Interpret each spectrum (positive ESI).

{"spectrum_id": "F1", "charge_state": "1+", "precursor": 736.4340, "peak_list": {"87.0443": [65, "C4H7O2+"],"89.0600": [213, "C4H9O2+"],"101.0600": [642, "C5H9O2+"],"103.0758": [43, "C5H11O2+"],"117.0549": [999, "C5H9O3+"],"117.0913": 37,"131.0706": [42, "C6H11O3+"],"133.0863": 100,"147.1019": 32,"161.0812": [87, "C7H13O4+"]}}
C32H66NO17+; most likely C32H62O17 as [M+NH4]+. No structure assigned. Class: Carboxylic acids and derivatives. RT = 404 s.
Structure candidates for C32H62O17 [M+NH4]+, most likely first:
  CCOC(=O)CCOCCOCCOCCOCCOCCOCCOCCOCCOCCOCCOCCOCCOCC(=O)OC, p=18%
  COC(=O)CCOCCOCCOCCOCCOCCOCCOCCOCCOCCOCCOCCOCCOCCC(=O)OC, p=16%
  none of these, p=66%

{"spectrum_id": "F2", "charge_state": "1+", "precursor": 590.3757, "peak_list": {"87.0443": [269, "C4H7O2+"],"89.0600": [450, "C4H9O2+"],"97.0650": [41, "C6H9O+"],"103.0392": [150, "C4H7O3+"],"117.0911": 30,"131.0705": 36,"133.0862": 287,"159.1020": [999, "C8H15O3+"],"177.1126": [85, "C8H17O4+"],"203.1282": 24}}
C26H56NO13+; most likely C26H52O13 as [M+NH4]+. No structure assigned. Class: Carboxylic acids and derivatives. RT = 410 s.
Structure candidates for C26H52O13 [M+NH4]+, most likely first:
  CCCCOC(=O)COCCOCCOCCOCCOCCOCCOCCOCCOCCOCCO (in silico), p=14%
  none of these, p=86%

{"spectrum_id": "F3", "charge_state": "1+", "precursor": 546.3495, "peak_list": {"87.0443": [236, "C4H7O2+"],"89.0600": [400, "C4H9O2+"],"97.0651": 38,"103.0392": 147,"131.0705": [33, "C6H11O3+"],"133.0862": 267,"159.1020": [999, "C8H15O3+"],"177.1126": [77, "C8H17O4+"],"203.1280": [23, "C10H19O4+"],"529.3228": [26, "C24H49O12+ (NH3 lost)"]}}
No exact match. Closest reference: undecaethylene glycol, OCCOCCOCCOCCOCCOCCOCCOCCOCCOCCOCCO ([M+NH4]+ 520.3328), shifted by +26.0157 (+C2H2). So [M+NH4]+ of C24H48O12. The formula is firmer than the structure. RT = 404 s

{"spectrum_id": "F4", "charge_state": "1+", "precursor": 279.2169, "peak_list": {"87.0443": [93, "C4H7O2+"],"87.0807": [51, "C5H11O+"],"89.0599": [999, "C4H9O2+"],"101.0963": [100, "C6H13O+"],"103.0755": [99, "C5H11O2+"],"145.1225": [48, "C8H17O2+"],"147.1018": [125, "C7H15O3+"],"159.1021": 53,"159.1381": [48, "C9H19O2+"],"279.2175": [41, "C14H31O5+ precursor"]}}
C14H31O5+; most likely C14H30O5 as [M+H]+. No structure assigned. Class: Organooxygen compounds. RT = 421 s

{"spectrum_id": "F5", "charge_state": "1+", "precursor": 353.2542, "peak_list": {"81.0701": 33,"87.0443": [61, "C4H7O2+"],"89.0600": [999, "C4H9O2+"],"103.0756": [115, "C5H11O2+"],"115.1120": [287, "C7H15O+"],"133.0862": 862,"159.1383": [85, "C9H19O2+"],"164.0708": 44,"177.1125": [88, "C8H17O4+"],"239.1493": [186, "C10H23O6+"]}}
C17H37O7+; most likely C17H36O7 as [M+H]+. No structure assigned. RT = 408 s

{"spectrum_id": "F6", "charge_state": "1+", "precursor": 414.3069, "peak_list": {"89.0599": [999, "C4H9O2+"],"101.0599": [131, "C5H9O2+"],"103.0756": [123, "C5H11O2+"],"115.1120": [277, "C7H15O+"],"131.0705": [349, "C6H11O3+"],"133.0861": 727,"159.1384": [143, "C9H19O2+"],"177.1126": [398, "C8H17O4+"],"283.1758": [317, "C12H27O7+"],"397.2797": [154, "C19H41O8+ (NH3 lost)"]}}
C19H44NO8+; most likely C19H40O8 as [M+NH4]+. No structure assigned. Class: Organooxygen compounds. RT = 419 s.
Structure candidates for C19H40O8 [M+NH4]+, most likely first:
  CCCCOCC(C)OCCOCCOCCOCCOCCOCCO (in silico), p=9%
  CCCCOCCCOCCOCCOCCOCCOCCOCCO (in silico), p=7%
  none of these, p=84%

{"spectrum_id": "F7", "charge_state": "1+", "precursor": 289.1554, "peak_list": {"97.0650": [416, "C6H9O+"],"108.0446": [414, "C6H6NO+"],"117.0549": [300, "C5H9O3+"],"122.0603": [719, "C7H8NO+"],"138.0917": [758, "C8H12NO+"],"140.1073": [352, "C8H14NO+"],"150.0553": [999, "C8H8NO2+"],"164.0710": [506, "C9H10NO2+"],"272.1286": [254, "C16H18NO3+ (NH3 lost)"],"289.1539": [786, "C16H21N2O3+ precursor"]}}
Best ion formula, uncertain: C16H21N2O3+. RT = 402 s

{"spectrum_id": "F8", "charge_state": "1+", "precursor": 359.2070, "peak_list": {"89.0599": [483, "C4H9O2+"],"91.0544": [63, "C7H7+"],"93.0701": [217, "C7H9+"],"121.0650": [999, "C8H9O+"],"133.0862": 219,"147.0807": [65, "C10H11O+"],"165.0913": [319, "C10H13O2+"],"238.2170": 176,"256.2275": 334,"359.2043": [194, "C18H31O7+ precursor"]}}
C18H31O7+; most likely C18H30O7 as [M+H]+. No structure assigned. RT = 394 s.
Structure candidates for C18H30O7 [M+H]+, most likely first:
  OCCOCCOCCOCCOCCOCCOc1ccccc1, p=44%
  O=C1CCC2C1CC1OCCOCCOCCOCCOCCOC12, p=3%
  none of these, p=53%

{"spectrum_id": "F9", "charge_state": "1+", "precursor": 310.2020, "peak_list": {"79.0546": [48, "C6H7+"],"85.0287": [999, "C4H5O2+"],"93.0701": [66, "C7H9+"],"121.1014": [112, "C9H13+"],"144.1022": 27,"149.0965": [52, "C10H13O+"],"155.1070": 33,"250.1080": 35,"251.1284": [58, "C14H19O4+ (C3H9N lost)"],"310.2028": [326, "C17H28NO4+ precursor"]}}
CAR 10:3, C17H27NO4, [M+H]+; acylcarnitine by its class-specific fragments. RT = 430 s

{"spectrum_id": "F10", "charge_state": "1+", "precursor": 333.1812, "peak_list": {"106.0653": [44, "C7H8N+"],"124.0760": 24,"148.0759": [450, "C9H10NO+"],"176.0710": 35,"180.1022": [999, "C10H14NO2+"],"194.0816": [86, "C10H12NO3+"],"208.0972": [346, "C11H14NO3+"],"273.1603": [111, "C16H21N2O2+ (C2H4O2 lost)"],"301.1552": [70, "C17H21N2O3+ (CH4O lost)"],"333.1793": [36, "C18H25N2O4+ precursor"]}}
C18H25N2O4+; most likely C18H24N2O4 as [M+H]+. No structure assigned. RT = 420 s

{"spectrum_id": "F11", "charge_state": "1+", "precursor": 370.2808, "peak_list": {"83.0858": [123, "C6H11+"],"89.0599": [999, "C4H9O2+"],"101.0963": [467, "C6H13O+"],"103.0756": [73, "C5H11O2+"],"117.0912": [129, "C6H13O2+"],"133.0862": 161,"145.1226": [379, "C8H17O2+"],"184.0642": 178,"189.1489": [355, "C10H21O3+"],"353.2542": [150, "C17H37O7+ (NH3 lost)"]}}
C17H40NO7+; most likely C17H36O7 as [M+NH4]+. No structure assigned. Class: Organooxygen compounds. RT = 395 s

{"spectrum_id": "F12", "charge_state": "1+", "precursor": 310.1868, "peak_list": {"85.0287": [616, "C4H5O2+"],"87.0443": [101, "C4H7O2+"],"93.0700": 36,"121.1014": [63, "C9H13+"],"131.0706": [199, "C6H11O3+"],"144.1023": 55,"145.0862": [999, "C7H13O3+"],"149.0963": 40,"157.0499": 37,"251.1283": 51}}
C13H28NO7+; most likely C13H24O7 as [M+NH4]+. No structure assigned. RT = 404 s.
Structure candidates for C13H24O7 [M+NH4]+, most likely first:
  COC1CC(OC2C(O)CC(O)OC2C)OC(C)C1O, p=23%
  COC1CC(O)OC(C)C1OC1CC(O)C(O)C(C)O1 (in silico), p=4%
  COC1CC(O)C(OC2CC(O)C(O)C(C)O2)C(C)O1 (in silico), p=3%
  none of these, p=70%

{"spectrum_id": "F13", "charge_state": "1+", "precursor": 560.4009, "peak_list": {"87.0443": [136, "C4H7O2+"],"89.0600": [524, "C4H9O2+"],"101.0600": [135, "C5H9O2+"],"103.0756": [248, "C5H11O2+"],"117.0549": [619, "C5H9O3+"],"131.0706": [999, "C6H11O3+"],"133.0862": 259,"145.0862": [94, "C7H13O3+"],"147.1019": [168, "C7H15O3+"],"175.0970": [90, "C8H15O4+"]}}
C26H58NO11+; most likely C26H54O11 as [M+NH4]+. No structure assigned. RT = 395 s

{"spectrum_id": "F14", "charge_state": "1+", "precursor": 558.2402, "peak_list": {"89.0599": 33,"95.0493": [52, "C6H7O+"],"117.0549": [999, "C5H9O3+"],"123.0443": 23,"125.0599": 35,"131.0705": [64, "C6H11O3+"],"183.0656": [203, "C9H11O4+"],"215.1283": [117, "C11H19O4+"],"227.0918": 27}}
Level 4: C22H40NO15+. RT = 399 s

{"spectrum_id": "F15", "charge_state": "1+", "precursor": 232.1913, "peak_list": {"88.0759": [999, "C4H10NO+"],"106.0865": [230, "C4H12NO2+"],"109.1013": 22,"171.1383": [681, "C10H19O2+ (C2H7NO lost)"],"232.1913": [248, "C12H26NO3+ precursor"]}}
C12H26NO3+; most likely C12H25NO3 as [M+H]+. No structure assigned. Class: Fatty Acyls. RT = 394 s.
Structure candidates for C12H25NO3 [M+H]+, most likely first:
  N,N-bis(2-hydroxyethyl)octanamide, CCCCCCCC(=O)N(CCO)CCO, p=41%
  2-(2-hydroxyethylamino)ethyl octanoate, CCCCCCCC(=O)OCCNCCO, p=20%
  none of these, p=39%

{"spectrum_id": "F16", "charge_state": "1+", "precursor": 403.2311, "peak_list": {"119.0857": 13,"135.0808": 11,"213.1103": [545, "C9H18NaO4+"],"403.2324": [999, "C18H36NaO8+ precursor"]}}
Ion formula C18H36NaO8+; adduct and structure open. Another ion of the same compound would help confirm this. RT = 413 s

{"spectrum_id": "F17", "charge_state": "1+", "precursor": 300.2176, "peak_list": {"85.0287": [999, "C4H5O2+"],"111.1171": [112, "C8H15+"],"121.1015": 30,"139.1121": [171, "C9H15O+"],"144.1023": 29,"171.0657": 38,"219.1386": 31,"241.1441": [169, "C13H21O4+ (C3H9N lost)"],"265.1450": 33,"300.2191": [442, "C16H30NO4+ precursor"]}}
CAR 9:1, C16H29NO4, [M+H]+; acylcarnitine by its class-specific fragments. RT = 396 s

{"spectrum_id": "F18", "charge_state": "1+", "precursor": 560.3653, "peak_list": {"87.0443": [140, "C4H7O2+"],"89.0600": [603, "C4H9O2+"],"101.0600": [125, "C5H9O2+"],"103.0756": [251, "C5H11O2+"],"117.0549": [956, "C5H9O3+"],"131.0706": [999, "C6H11O3+"],"133.0862": 277,"145.0862": [132, "C7H13O3+"],"147.1019": [189, "C7H15O3+"],"175.0970": [95, "C8H15O4+"]}}
C25H54NO12+; most likely C25H50O12 as [M+NH4]+. No structure assigned. RT = 396 s.
Structure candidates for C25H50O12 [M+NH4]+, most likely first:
  COC(=O)CCOCCOCCOCCOCCOCCOCCOCCOCCOCCOC(C)C, p=9%
  CCCCOCCOCCOCCOCCOCCOCCOCCOCCOCCOCC(=O)OC, p=6%
  CCOCCOCCOCCOCCOCCOCCOCCOCCOCCOCCC(=O)OCC, p=4%
  CC(C)(C)OC(=O)CCOCCOCCOCCOCCOCCOCCOCCOCCOCCO, p=4%
  none of these, p=77%

{"spectrum_id": "F19", "charge_state": "1+", "precursor": 530.3905, "peak_list": {"89.0599": [373, "C4H9O2+"],"103.0755": [76, "C5H11O2+"],"117.0549": [999, "C5H9O3+"],"117.0911": [109, "C6H13O2+"],"131.0705": [358, "C6H11O3+"],"133.0862": 67,"145.0862": [167, "C7H13O3+"],"147.1019": [133, "C7H15O3+"],"161.0813": [60, "C7H13O4+"],"205.1438": [52, "C10H21O4+"]}}
C25H56NO10+; most likely C25H52O10 as [M+NH4]+. No structure assigned. RT = 430 s

{"spectrum_id": "F20", "charge_state": "1+", "precursor": 173.1540, "peak_list": {"81.0703": [176, "C6H9+ (C4H12O2 lost)"],"95.0858": [127, "C7H11+ (C3H10O2 lost)"],"99.0807": [270, "C6H11O+ (C4H10O lost)"],"100.0760": 97,"115.1120": [135, "C7H15O+ (C3H6O lost)"],"117.0703": 63,"117.0913": [999, "C6H13O2+ (C4H8 lost)"],"131.0859": 131,"145.1015": 139,"173.1539": [231, "C10H21O2+ precursor"]}}
C10H21O2+; most likely C10H20O2 as [M+H]+. No structure assigned. RT = 410 s

{"spectrum_id": "F21", "charge_state": "1+", "precursor": 277.1288, "peak_list": {"105.0184": [74, "C3H5O4+"],"115.0391": [32, "C5H7O3+"],"129.0184": [103, "C5H5O4+"],"133.0497": [175, "C5H9O4+"],"139.0027": 37,"157.0151": 24,"157.0498": [999, "C7H9O4+"],"203.0915": [38, "C9H15O5+ (C3H6O2 lost)"]}}
[M+H]+ of Triethyl citrate (C12H20O7); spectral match. C(C(=O)OCC)C(O)(CC(=O)OCC)C(=O)OCC. Belongs to Organic acids and derivatives / Carboxylic acids and derivatives. RT = 407 s

{"spectrum_id": "F22", "charge_state": "1+", "precursor": 263.0589, "peak_list": {"161.0964": 43,"203.0706": 71,"203.1066": 54,"210.0792": [141, "C13H10N2O+•"],"217.1229": 67,"231.0657": 53,"231.1029": 46,"245.0482": [803, "C13H10ClN2O+ (H2O lost)"],"245.1176": 56,"263.0589": [999, "C13H12ClN2O2+ precursor"]}}
[M+H]+ of C13H11ClN2O2: Clonixin, Cc1c(Cl)cccc1Nc1ncccc1C(=O)O, or an isomer much like it. RT = 398 s.
Structure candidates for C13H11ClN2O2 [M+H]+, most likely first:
  Clonixin, Cc1c(Cl)cccc1Nc1ncccc1C(=O)O, p=49%
  none of these, p=51%

{"spectrum_id": "F23", "charge_state": "1+", "precursor": 235.1909, "peak_list": {"87.0807": [67, "C5H11O+"],"97.1014": [83, "C7H13+"],"101.0599": [69, "C5H9O2+"],"101.0963": 31,"103.0755": [999, "C5H11O2+"],"115.1120": [522, "C7H15O+"],"121.0862": 35,"159.1383": [225, "C9H19O2+ (C3H8O2 lost)"],"175.1119": 33,"189.1276": 35}}
C12H27O4+; most likely C12H26O4 as [M+H]+. No structure assigned. Class: Organooxygen compounds. RT = 414 s

{"spectrum_id": "F24", "charge_state": "1+", "precursor": 252.2175, "peak_list": {"87.0807": [64, "C5H11O+"],"97.1014": [73, "C7H13+"],"103.0756": [766, "C5H11O2+"],"115.1120": [999, "C7H15O+"],"117.0549": [98, "C5H9O3+"],"121.0862": [42, "C5H13O3+"],"145.1227": 39,"159.1384": [541, "C9H19O2+ (C3H11NO2 lost)"],"161.1176": 55,"235.1910": [699, "C12H27O4+ (NH3 lost)"]}}
C12H30NO4+; most likely C12H26O4 as [M+NH4]+. No structure assigned. Class: Organooxygen compounds. RT = 416 s

{"spectrum_id": "F25", "charge_state": "1+", "precursor": 310.2018, "peak_list": {"81.0702": [61, "C6H9+"],"85.0287": [999, "C4H5O2+"],"93.0701": [65, "C7H9+"],"121.1014": [95, "C9H13+"],"131.0706": [556, "C6H11O3+"],"145.0862": [242, "C7H13O3+"],"149.0964": [61, "C10H13O+"],"157.0499": [67, "C7H9O4+"],"251.1284": [95, "C14H19O4+ (C3H9N lost)"],"310.2028": [399, "C17H28NO4+ precursor"]}}
Lipid: CAR 10:3 (C17H27NO4, [M+H]+). RT = 395 s

{"spectrum_id": "F26", "charge_state": "1+", "precursor": 502.3597, "peak_list": {"87.0443": [106, "C4H7O2+"],"89.0599": [999, "C4H9O2+"],"103.0756": [81, "C5H11O2+"],"115.1120": [167, "C7H15O+"],"131.0706": [60, "C6H11O3+"],"133.0862": 785,"159.1383": [106, "C9H19O2+"],"177.1125": [261, "C8H17O4+"],"371.2284": [141, "C16H35O9+"],"485.3329": [46, "C23H49O10+ (NH3 lost)"]}}
C23H52NO10+; most likely C23H48O10 as [M+NH4]+. No structure assigned. Class: Organooxygen compounds. RT = 429 s.
Structure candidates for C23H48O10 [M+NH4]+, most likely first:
  CCCCCOCCOCCOCCOCCOCCOCCOCCOCCOCCO, p=34%
  CC(C)CCOCCOCCOCCOCCOCCOCCOCCOCCOCCO, p=15%
  CCC(C)COCCOCCOCCOCCOCCOCCOCCOCCOCCO, p=11%
  none of these, p=40%

{"spectrum_id": "F27", "charge_state": "1+", "precursor": 634.4019, "peak_list": {"87.0443": [266, "C4H7O2+"],"89.0599": [451, "C4H9O2+"],"97.0650": [44, "C6H9O+"],"103.0392": [146, "C4H7O3+"],"131.0706": 37,"133.0862": 302,"151.1124": 36,"159.1020": [999, "C8H15O3+"],"177.1125": [81, "C8H17O4+"],"252.0872": [56, "C12H14NO5+"]}}
C28H60NO14+; most likely C28H56O14 as [M+NH4]+. No structure assigned. Class: Carboxylic acids and derivatives. RT = 415 s.
Structure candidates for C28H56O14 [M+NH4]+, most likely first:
  CCCCOC(=O)COCCOCCOCCOCCOCCOCCOCCOCCOCCOCCOCCO (in silico), p=14%
  CC(C)(C)OC(=O)COCCOCCOCCOCCOCCOCCOCCOCCOCCOCCOCCO, p=4%
  none of these, p=82%

{"spectrum_id": "F28", "charge_state": "1+", "precursor": 383.1710, "peak_list": {"87.0807": [346, "C5H11O+"],"95.0858": 20,"105.0913": [205, "C5H13O2+"],"117.0550": 24,"193.0136": [999, "C9H5O5+"],"211.0242": 32,"279.0869": [105, "C14H15O6+"],"365.1606": [156, "C19H25O7+ (H2O lost)"]}}
Best ion formula, uncertain: C19H27O8+. RT = 413 s.
Structure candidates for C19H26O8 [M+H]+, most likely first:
  O=C(O)CC(C(=O)O)=C(CC(=O)OC1CCCC1)CC(=O)OC1CCCC1, p=9%
  C=C(C(=O)O)C(CC(=O)OC1CCCC1)(CC(=O)OC1CCCC1)C(=O)O, p=7%
  none of these, p=84%

{"spectrum_id": "F29", "charge_state": "1+", "precursor": 308.1863, "peak_list": {"85.0287": [368, "C4H5O2+"],"88.0396": [999, "C3H6NO2+"],"147.0807": [262, "C10H11O+"],"165.0914": [82, "C10H13O2+"],"203.1435": [81, "C14H19O+"],"223.0845": 68,"249.1126": [110, "C14H17O4+ (C3H9N lost)"],"290.1106": 63,"290.1769": 98,"308.1867": [918, "C17H26NO4+ precursor"]}}
Ion formula C17H26NO4+; adduct and structure open. RT = 396 s

{"spectrum_id": "F30", "charge_state": "1+", "precursor": 353.2076, "peak_list": {"136.0759": [118, "C8H10NO+"],"164.0708": [999, "C9H10NO2+"],"196.0971": [553, "C10H14NO3+"]}}
Best ion formula, uncertain: C18H29N2O5+. RT = 396 s

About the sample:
Source given for the study: environmental samples
Acquired on: Q Exactive
Preparation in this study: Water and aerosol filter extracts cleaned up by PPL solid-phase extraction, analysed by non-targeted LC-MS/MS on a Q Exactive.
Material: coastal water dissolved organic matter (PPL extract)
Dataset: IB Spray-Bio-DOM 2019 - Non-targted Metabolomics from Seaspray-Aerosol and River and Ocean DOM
